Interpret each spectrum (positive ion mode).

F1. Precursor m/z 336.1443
103.039: 191 = C4H7O3+
103.054: 55 = C8H7+
105.070: 10
115.039: 61 = C5H7O3+
120.081: 999
121.084: 53
131.049: 40 = C9H7O+
148.076: 27
149.060: 17
166.086: 52 = C9H12NO2+
188.107: 10
189.076: 83 = C8H13O5+
198.091: 17
200.092: 18
205.086: 37
216.102: 649 = C13H14NO2+
217.071: 11
217.106: 58
218.103: 13
222.113: 168 = C12H16NO3+
223.116: 16
234.113: 55 = C13H16NO3+
244.097: 157 = C14H14NO3+
245.100: 14
254.139: 17
262.108: 22
290.138: 15
302.160: 13
318.134: 60 = C17H20NO5+
336.144: 561 = C17H22NO6+ (precursor)
Interpretation: Ion formula C17H22NO6+; adduct and structure open. Estimated probability 0.97. tR 2.9 min.

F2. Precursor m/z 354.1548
103.039: 113 = C4H7O3+
103.054: 26
115.039: 59 = C5H7O3+
116.071: 13
120.081: 999
121.084: 48
131.049: 17
144.065: 11
148.076: 15
166.086: 31
167.154: 44
189.076: 97 = C8H13O5+
195.149: 37
200.092: 41 = C9H14NO4+
205.086: 22
216.102: 368 = C13H14NO2+
217.071: 12
217.105: 31
218.102: 48 = C9H16NO5+
222.113: 120 = C12H16NO3+
223.144: 36
234.112: 120 = C13H16NO3+
240.123: 15
244.097: 115 = C14H14NO3+
245.100: 11
262.107: 27
290.139: 20
318.134: 54 = C17H20NO5+
336.144: 521 = C17H22NO6+
337.148: 61
Interpretation: Ion C17H24NO7+, likely [M+H]+ of C17H23NO7; structure open. Estimated probability 1.00. tR 2.9 min.

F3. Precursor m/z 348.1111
104.053: 999 = C4H10NS+
111.044: 38
116.071: 32
120.081: 73
139.039: 304 = C7H7O3+
147.048: 228 = C6H11O2S+
150.059: 58 = C5H12NO2S+
153.055: 214 = C8H9O3+
157.050: 82 = C7H9O4+
164.074: 320 = C6H14NO2S+
167.034: 146 = C8H7O4+
169.086: 35
171.065: 47 = C8H11O4+
176.071: 51 = C10H10NO2+
181.050: 81 = C9H9O4+
204.066: 56 = C11H10NO3+
222.076: 320 = C11H12NO4+
224.074: 57 = C11H14NO2S+
236.091: 75 = C12H14NO4+
238.107: 74 = C12H16NO4+
240.087: 60 = C11H14NO5+
250.071: 33
252.069: 125 = C12H14NO3S+
256.098: 35
264.087: 105 = C13H14NO5+
266.102: 37
268.082: 48 = C12H14NO6+
270.080: 329 = C12H16NO4S+
282.097: 197 = C13H16NO6+
284.094: 66
284.113: 45 = C13H18NO6+
298.074: 46 = C13H16NO5S+
300.108: 35
302.103: 117
312.090: 63 = C14H18NO5S+
330.098: 56
Interpretation: Ion C14H22NO7S+, likely [M+H]+ of C14H21NO7S; structure open. Estimated probability 0.98. tR 2.9 min.

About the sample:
Organism or sample type: Pedobacter sp. CF074
Instrument: Q Exactive
Method: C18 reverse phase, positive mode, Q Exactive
Strain: Pedobacter sp. CF074
Extract: methanol-water (1:1)
Material: culture supernatant
Medium: R2A
Title: Populus trees 153 microbial isolates
Repository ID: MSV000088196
